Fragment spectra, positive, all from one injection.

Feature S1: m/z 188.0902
[55.0537, 50] "C4H7+ (C4H7NO4 lost)" / [58.0647, 131] "C3H8N+ (C5H6O4 lost)" / [84.0444, 457] "C4H6NO+ (C4H8O3 lost)" / [85.0275, 140] "C4H5O2+ (C4H9NO2 lost)" / [96.0806, 1000] "C6H10N+ (C2H4O4 lost)" / [97.0853, 55] / [124.0759, 250] "C7H10NO+ (CH2O2 + H2O lost)" / [125.0797, 43] / [142.0863, 248] "C7H12NO2+ (CH2O2 lost)" / [170.0815, 59] "C8H12NO3+ (H2O lost)".
Interpretation: The ion is C8H14NO4+. Confidence 1.00. RT = 243 s

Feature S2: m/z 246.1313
[84.0444, 602] "C4H6NO+ (C7H14O4 lost)" / [96.0813, 115] "C6H10N+ (C5H10O5 lost)" / [102.0551, 131] "C4H8NO2+ (C7H12O3 lost)" / [124.0755, 256] "C7H10NO+ (C4H10O4 lost)" / [130.0491, 177] "C5H8NO3+ (C6H12O2 lost)" / [142.0859, 362] "C7H12NO2+ (C4H8O3 lost)" / [143.0891, 101] / [170.0809, 426] "C8H12NO3+ (C3H8O2 lost)" / [188.0925, 1000] "C8H14NO4+ (C3H6O lost)" / [188.9048, 169].
Interpretation: C11H20NO5+; most likely C11H19NO5 as [M+H]+. No structure assigned. Class: Carboxylic acids and derivatives. Confidence 0.98. RT = 250 s.
Candidates for C11H19NO5 [M+H]+, with the chance of each: CC(=O)CC(C)(C)NC(CCC(=O)O)C(=O)O (in silico): 0.19; CCC(CC(C)=O)NC(CCC(=O)O)C(=O)O (in silico): 0.03; not listed: 0.78

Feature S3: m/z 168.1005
[58.0647, 342] "C3H8N+ (C6H6O2 lost)" / [82.0643, 132] "C5H8N+ (C4H6O2 lost)" / [83.0491, 199] "C5H7O+ (C4H7NO lost)" / [88.9818, 385] / [96.0438, 277] "C5H6NO+ (C4H8O lost)" / [96.0806, 139] "C6H10N+ (C3H4O2 lost)" / [98.0599, 1000] "C5H8NO+ (C4H6O lost)" / [110.0964, 171] "C7H12N+ (C2H2O2 lost)" / [122.0965, 302] "C8H12N+ (CH2O2 lost)" / [140.1069, 185] "C8H14NO+ (CO lost)".
Interpretation: The ion is C9H14NO2+. Confidence 0.96. RT = 252 s

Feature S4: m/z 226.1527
[70.0645, 296] "C4H8N+ (C7H12N2O2 lost)" / [84.0804, 325] "C5H10N+ (C6H10N2O2 lost)" / [84.9595, 304] / [97.0652, 133] "C6H9O+ (C5H11N3O lost)" / [124.1126, 77] "C8H14N+ (C3H6N2O2 lost)" / [125.0711, 690] "C6H9N2O+ (C5H11NO lost)" / [126.0732, 107] / [153.0667, 101] "C7H9N2O2+ (C4H11N lost)" / [209.1287, 1000] "C11H17N2O2+ (NH3 lost)" / [210.1318, 214].
Interpretation: Tentative composition C11H20N3O2+. Confidence 0.63. RT = 260 s

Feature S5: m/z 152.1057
[55.0542, 86] "C4H7+ (C5H7NO lost)" / [58.0648, 1000] "C3H8N+ (C6H6O lost)" / [69.0699, 138] "C5H9+ (C4H5NO lost)" / [96.0807, 260] "C6H10N+ (C3H4O lost)" / [97.0651, 603] "C6H9O+ (C3H5N lost)" / [110.0965, 174] "C7H12N+ (C2H2O lost)" / [111.0805, 132] "C7H11O+ (C2H3N lost)" / [112.0757, 619] "C6H10NO+ (C3H4 lost)" / [112.1122, 176] / [136.1126, 156].
Interpretation: Tentative composition C9H14NO+. Confidence 0.79. RT = 270 s

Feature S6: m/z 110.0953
[55.0533, 67] "C4H7+ (C3H5N lost)" / [70.0652, 101] "C4H8N+ (C3H4 lost)" / [77.0383, 97] / [80.0493, 92] "C5H6N+ (C2H6 lost)" / [82.0641, 61] / [93.0710, 59] / [94.0651, 978] "C6H8N+ (CH4 lost)" / [95.0730, 1000] / [96.0760, 82] / [110.0962, 471] "C7H12N+ precursor".
Interpretation: C7H12N+; most likely C7H11N as [M+H]+. No structure assigned. Confidence 0.98. RT = 270 s

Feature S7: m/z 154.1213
[55.0541, 34] / [58.0649, 1000] "C3H8N+ (C6H8O lost)" / [69.0698, 42] "C5H9+ (C4H7NO lost)" / [83.0491, 43] "C5H7O+ (C4H9N lost)" / [96.0807, 57] "C6H10N+ (C3H6O lost)" / [97.0650, 153] "C6H9O+ (C3H7N lost)" / [111.0807, 36] / [112.0757, 144] "C6H10NO+ (C3H6 lost)" / [112.1119, 33] / [154.1230, 32] "C9H16NO+ precursor".
Interpretation: The ion is C9H16NO+. Confidence 0.99. RT = 272 s

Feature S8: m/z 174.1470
[58.0647, 1000] "C3H8N+ (C6H12O2 lost)" / [59.0673, 55] / [63.0016, 185] / [72.9870, 186] / [78.9963, 74] / [88.9823, 58] / [98.0965, 222] "C6H12N+ (C3H8O2 lost)" / [106.9921, 171] / [116.9762, 616] / [156.1378, 184] "C9H18NO+ (H2O lost)".
Interpretation: C9H20NO2+; most likely C9H19NO2 as [M+H]+. No structure assigned. Confidence 0.95. RT = 285 s

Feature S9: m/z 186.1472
[58.0645, 938] "C3H8N+ (C7H12O2 lost)" / [69.0691, 361] "C5H9+ (C5H11NO2 lost)" / [70.0646, 992] "C4H8N+ (C6H12O2 lost)" / [84.9597, 389] / [97.0641, 259] "C6H9O+ (C4H11NO lost)" / [100.0760, 386] "C5H10NO+ (C5H10O lost)" / [111.0812, 741] "C7H11O+ (C3H9NO lost)" / [121.1016, 759] "C9H13+ (CH7NO2 lost)" / [139.1129, 416] / [168.1385, 1000] "C10H18NO+ (H2O lost)".
Interpretation: The ion is C10H20NO2+. Confidence 1.00. RT = 288 s

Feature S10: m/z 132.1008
[56.9647, 53] / [68.0193, 79] / [71.0283, 218] / [72.9373, 113] / [86.0970, 1000] "C5H12N+ (CH2O2 lost)" / [87.1008, 65] / [91.0550, 77] / [94.0647, 68] / [107.0628, 56] / [121.0901, 46].
Interpretation: C6H14NO2+; most likely C6H13NO2 as [M+H]+. No structure assigned. Class: Carboxylic acids and derivatives. Confidence 0.93. RT = 306 s.
Candidates for C6H13NO2 [M+H]+, with the chance of each: Leucine, CC(C)CC(N)C(=O)O: 0.21; Isoleucine, CCC(C)C(N)C(=O)O: 0.09; not listed: 0.70

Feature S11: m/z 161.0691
[82.0134, 29] / [84.9596, 63] / [91.0546, 34] "C7H7+ (C2H2N2O lost)" / [102.0136, 25] / [103.0078, 31] / [105.0336, 71] "C7H5O+ (C2H4N2 lost)" / [116.0501, 68] "C8H6N+ (CH3NO lost)" / [121.0517, 78] "C7H7NO+•" / [143.0603, 107] "C9H7N2+ (H2O lost)" / [161.0711, 1000] "C9H9N2O+ precursor".
Interpretation: C9H9N2O+; most likely C9H8N2O as [M+H]+. No structure assigned. Confidence 0.90. RT = 309 s.
Candidates for C9H8N2O [M+H]+, with the chance of each: 5-amino-2H-isoquinolin-1-one, Nc1cccc2c(=O)[nH]ccc12: 0.11; 7-Aminoquinolin-2(1H)-one, Nc1ccc2ccc(=O)[nH]c2c1: 0.04; 6-amino-1H-quinolin-2-one, Nc1ccc2[nH]c(=O)ccc2c1: 0.03; not listed: 0.82

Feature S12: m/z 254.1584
[70.0647, 45] "C4H8N+ (C7H12N4O2 lost)" / [125.0714, 44] "C6H9N2O+ (C5H11N3O lost)" / [167.1183, 138] "C9H15N2O+ (C2H5N3O lost)" / [194.1295, 81] "C10H16N3O+ (CH4N2O lost)" / [195.1130, 1000] "C10H15N2O2+ (CH5N3 lost)" / [196.1165, 130] / [254.1618, 143] "C11H20N5O2+ precursor".
Interpretation: C11H20N5O2+; most likely C11H19N5O2 as [M+H]+. No structure assigned. Class: Carboxylic acids and derivatives. Confidence 0.97. RT = 331 s.
Candidates for C11H19N5O2 [M+H]+, with the chance of each: Verpacamide A, NC(N)=NCCCC1NC(=O)C2CCCN2C1=O: 0.52; not listed: 0.48

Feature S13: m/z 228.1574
[58.0646, 287] "C3H8N+ (C9H14O3 lost)" / [96.0438, 79] "C5H6NO+ (C7H16O2 lost)" / [98.0592, 216] "C5H8NO+ (C7H14O2 lost)" / [111.0811, 112] "C7H11O+ (C5H11NO2 lost)" / [112.0758, 64] "C6H10NO+ (C6H12O2 lost)" / [113.0602, 91] "C6H9O2+ (C6H13NO lost)" / [114.0542, 99] "C5H8NO2+ (C7H14O lost)" / [123.0803, 81] "C8H11O+ (C4H11NO2 lost)" / [170.1177, 1000] "C9H16NO2+ (C3H6O lost)" / [171.1211, 194].
Interpretation: C12H22NO3+; most likely C12H21NO3 as [M+H]+. No structure assigned. Confidence 0.93. RT = 339 s

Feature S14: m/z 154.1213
[58.0649, 154] "C3H8N+ (C6H8O lost)" / [67.0539, 425] "C5H7+ (C4H9NO lost)" / [72.9365, 291] / [95.0858, 232] "C7H11+ (C2H5NO lost)" / [109.1015, 172] "C8H13+ (CH3NO lost)" / [112.0753, 499] "C6H10NO+ (C3H6 lost)" / [121.0893, 161] "C8H11N+•" / [136.1123, 196] "C9H14N+ (H2O lost)" / [137.0959, 440] "C9H13O+ (NH3 lost)" / [154.1229, 1000] "C9H16NO+ precursor".
Interpretation: The ion is C9H16NO+. Confidence 1.00. RT = 365 s

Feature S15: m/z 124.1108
[55.0541, 216] "C4H7+ (C4H7N lost)" / [67.0539, 139] "C5H7+ (C3H7N lost)" / [79.0538, 172] "C6H7+ (C2H7N lost)" / [82.0652, 136] "C5H8N+ (C3H6 lost)" / [91.0543, 143] / [94.0652, 312] "C6H8N+ (C2H6 lost)" / [107.0853, 201] "C8H11+ (NH3 lost)" / [108.0810, 483] "C7H10N+ (CH4 lost)" / [109.0881, 1000] / [124.1118, 521] "C8H14N+ precursor".
Interpretation: The ion is C8H14N+. Confidence 1.00. RT = 403 s

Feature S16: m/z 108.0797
[51.0223, 20] "C4H3+ (C3H7N lost)" / [65.0388, 120] "C5H5+ (C2H5N lost)" / [67.0541, 79] "C5H7+ (C2H3N lost)" / [79.0535, 52] "C6H7+ (CH3N lost)" / [80.0493, 74] "C5H6N+ (C2H4 lost)" / [92.0489, 63] "C6H6N+ (CH4 lost)" / [93.0569, 142] "C6H7N+•" / [94.0649, 176] "C6H8N+ (CH2 lost)" / [95.0725, 99] / [108.0808, 1000] "C7H10N+ precursor".
Interpretation: The ion is C7H10N+. Confidence 0.99. May be an in-source fragment of S15. RT = 403 s

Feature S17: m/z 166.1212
[53.0369, 47] / [84.9596, 438] / [98.9848, 45] / [106.0648, 78] "C7H8N+ (C3H8O lost)" / [107.0723, 128] "C7H9N+•" / [124.0754, 54] "C7H10NO+ (C3H6 lost)" / [132.0822, 113] / [133.0886, 67] / [148.1117, 1000] "C10H14N+ (H2O lost)" / [149.1162, 130].
Interpretation: The ion is C10H16NO+. Confidence 1.00. RT = 418 s

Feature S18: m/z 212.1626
[59.0485, 192] "C3H7O+ (C9H15NO lost)" / [84.0808, 377] "C5H10N+ (C7H12O2 lost)" / [88.9520, 163] / [96.0800, 195] "C6H10N+ (C6H12O2 lost)" / [112.0749, 135] "C6H10NO+ (C6H12O lost)" / [121.0888, 555] "C8H11N+•" / [131.9299, 185] / [136.1118, 416] "C9H14N+ (C3H8O2 lost)" / [194.1548, 585] "C12H20NO+ (H2O lost)" / [212.1656, 1000] "C12H22NO2+ precursor".
Interpretation: The ion is C12H22NO2+. Confidence 1.00. RT = 459 s

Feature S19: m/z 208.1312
[55.0540, 594] "C4H7+ (C8H11NO2 lost)" / [59.0486, 151] "C3H7O+ (C9H11NO lost)" / [83.0491, 252] "C5H7O+ (C7H11NO lost)" / [84.9596, 813] / [101.0597, 327] "C5H9O2+ (C7H9N lost)" / [108.0809, 1000] "C7H10N+ (C5H8O2 lost)" / [109.0838, 138] / [208.1333, 209] "C12H18NO2+ precursor".
Interpretation: The ion is C12H18NO2+. Confidence 0.99. RT = 471 s

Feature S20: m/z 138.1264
[79.0539, 215] "C6H7+ (C3H9N lost)" / [81.0698, 180] "C6H9+ (C3H7N lost)" / [82.0652, 155] "C5H8N+ (C4H8 lost)" / [93.0694, 243] "C7H9+ (C2H7N lost)" / [96.0804, 318] "C6H10N+ (C3H6 lost)" / [98.9844, 139] / [105.0702, 225] / [121.1014, 1000] "C9H13+ (NH3 lost)" / [122.1042, 125] / [138.1279, 756] "C9H16N+ precursor".
Interpretation: The ion is C9H16N+. Confidence 1.00. RT = 474 s

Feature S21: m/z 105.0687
[53.0375, 131] / [65.0379, 195] "C5H5+ (C3H4 lost)" / [77.0382, 1000] "C6H5+ (C2H4 lost)" / [78.0456, 116] "C6H6+•" / [79.0541, 543] "C6H7+ (C2H2 lost)" / [91.0540, 119] "C7H7+ (CH2 lost)" / [93.0584, 370] / [95.0470, 118] / [103.0538, 486] / [105.0695, 346] "C8H9+ precursor".
Interpretation: The ion is C8H9+. Possibly formed in the source. Confidence 0.91. RT = 479 s

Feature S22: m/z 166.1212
[55.0543, 137] "C4H7+ (C6H9NO lost)" / [58.0647, 111] "C3H8N+ (C7H8O lost)" / [81.0699, 148] "C6H9+ (C4H7NO lost)" / [84.9597, 221] / [96.0809, 327] "C6H10N+ (C4H6O lost)" / [121.1017, 257] "C9H13+ (CH3NO lost)" / [123.1040, 263] / [138.1282, 1000] "C9H16N+ (CO lost)" / [151.0995, 111] "C9H13NO+•" / [166.1231, 314] "C10H16NO+ precursor".
Interpretation: The ion is C10H16NO+. Confidence 1.00. RT = 502 s

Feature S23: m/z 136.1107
[80.9739, 100] / [81.0694, 133] "C6H9+ (C3H5N lost)" / [98.9846, 373] / [108.0806, 115] "C7H10N+ (C2H4 lost)" / [109.0895, 134] / [110.0967, 82] "C7H12N+ (C2H2 lost)" / [121.0884, 895] "C8H11N+•" / [121.1008, 331] / [122.0939, 92] / [136.1124, 1000] "C9H14N+ precursor".
Interpretation: The ion is C9H14N+. Confidence 0.98. RT = 523 s

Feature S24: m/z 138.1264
[55.0542, 293] "C4H7+ (C5H9N lost)" / [79.0541, 224] "C6H7+ (C3H9N lost)" / [82.0653, 318] "C5H8N+ (C4H8 lost)" / [93.0696, 441] "C7H9+ (C2H7N lost)" / [96.0805, 252] "C6H10N+ (C3H6 lost)" / [98.9848, 470] / [105.0700, 426] / [121.1016, 1000] "C9H13+ (NH3 lost)" / [122.0980, 399] / [138.1276, 421] "C9H16N+ precursor".
Interpretation: C9H16N+; most likely C9H15N as [M+H]+. No structure assigned. Confidence 0.91. RT = 536 s

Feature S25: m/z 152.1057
[72.9370, 264] / [94.0648, 297] "C6H8N+ (C3H6O lost)" / [96.0805, 203] "C6H10N+ (C3H4O lost)" / [108.0809, 200] "C7H10N+ (C2H4O lost)" / [109.0887, 521] / [110.0968, 237] "C7H12N+ (C2H2O lost)" / [124.1121, 950] "C8H14N+ (CO lost)" / [134.0964, 320] "C9H12N+ (H2O lost)" / [137.0837, 1000] "C8H11NO+•" / [152.1076, 919] "C9H14NO+ precursor".
Interpretation: The ion is C9H14NO+. Confidence 0.99. RT = 546 s

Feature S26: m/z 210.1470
[59.0488, 956] "C3H7O+ (C9H13NO lost)" / [108.0802, 95] "C7H10N+ (C5H10O2 lost)" / [110.0968, 245] "C7H12N+ (C5H8O2 lost)" / [112.0752, 96] "C6H10NO+ (C6H10O lost)" / [124.1118, 619] "C8H14N+ (C4H6O2 lost)" / [138.0914, 141] "C8H12NO+ (C4H8O lost)" / [152.1074, 1000] "C9H14NO+ (C3H6O lost)" / [153.1124, 112] / [154.0863, 87] "C8H12NO2+ (C4H8 lost)" / [210.1493, 141] "C12H20NO2+ precursor".
Interpretation: The ion is C12H20NO2+. Confidence 0.99. RT = 556 s

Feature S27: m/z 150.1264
[105.0698, 172] "C8H9+ (C2H7N lost)" / [107.0854, 153] "C8H11+ (C2H5N lost)" / [109.0897, 73] / [110.0952, 117] / [122.0944, 114] / [124.1109, 263] / [134.0966, 135] "C9H12N+ (CH4 lost)" / [135.1039, 1000] "C9H13N+•" / [136.1083, 192] / [150.1285, 334] "C10H16N+ precursor".
Interpretation: The ion is C10H16N+. Confidence 0.97. RT = 566 s

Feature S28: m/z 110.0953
[70.0650, 44] "C4H8N+ (C3H4 lost)" / [77.0382, 80] / [80.0493, 116] "C5H6N+ (C2H6 lost)" / [91.0534, 47] / [92.0573, 30] / [93.0694, 91] "C7H9+ (NH3 lost)" / [94.0650, 724] "C6H8N+ (CH4 lost)" / [95.0730, 1000] / [96.0761, 138] / [110.0965, 379] "C7H12N+ precursor".
Interpretation: The ion is C7H12N+. Confidence 1.00. RT = 571 s

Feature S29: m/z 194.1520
[72.9375, 127] / [98.9851, 48] / [113.9635, 123] / [135.1044, 44] / [161.1189, 47] / [176.1436, 1000] "C12H18N+ (H2O lost)" / [177.1459, 143].
Interpretation: C12H20NO+; most likely C12H19NO as [M+H]+. No structure assigned. Confidence 0.94. RT = 571 s

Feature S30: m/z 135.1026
[77.0380, 74] "C6H5+ (C3H8N lost)" / [79.0540, 170] "C6H7+ (C3H6N lost)" / [82.0658, 32] "C5H8N+ (C4H5 lost)" / [91.0542, 60] "C7H7+ (C2H6N lost)" / [93.0714, 30] / [94.0644, 45] "C6H8N+ (C3H5 lost)" / [107.0743, 39] / [120.0809, 304] "C8H10N+ (CH3 lost)" / [121.0848, 45] / [135.1044, 1000] "C9H13N+ precursor".
Interpretation: Formula only (level 4): ion C9H13N+; adduct uncertain. RT = 589 s

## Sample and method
Sample origin: Streptomyces sp.
Sample: medium: GYM; strain: CBMAI 2043; material: mycelium
Title: Endophytic Streptomyces sp. CBMAI 2043
Repository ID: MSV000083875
